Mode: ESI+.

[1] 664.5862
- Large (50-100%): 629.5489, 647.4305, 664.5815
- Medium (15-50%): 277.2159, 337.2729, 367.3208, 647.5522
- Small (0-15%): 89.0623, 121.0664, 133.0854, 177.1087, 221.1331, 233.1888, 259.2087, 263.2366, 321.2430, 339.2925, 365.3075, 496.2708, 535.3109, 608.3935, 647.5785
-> [M+NH4]+ of DG 18:2_20:1, C41H74O5 (rule-based lipid annotation). Retention 8.1 min.
Peak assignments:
  m/z 664.5815 C41H78NO5+ (precursor)
  m/z 629.5489 C41H73O4+ loss of H2O + NH3
  m/z 367.3208 C23H43O3+
  m/z 365.3075 C23H41O3+
  m/z 339.2925 C24H37N+•
  m/z 337.2729 C21H37O3+
  m/z 321.2430 C20H33O3+
  m/z 277.2159 C18H29O2+
  m/z 263.2366 C18H31O+
  m/z 221.1331 C17H17+

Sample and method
Source: Rattus norvegicus
Sample metadata: strain: high capacity runner (HCR); material: isolated skeletal muscle mitochondria (gastrocnemius); method: positive mode; treatment: 10 minutes exercise
Dataset: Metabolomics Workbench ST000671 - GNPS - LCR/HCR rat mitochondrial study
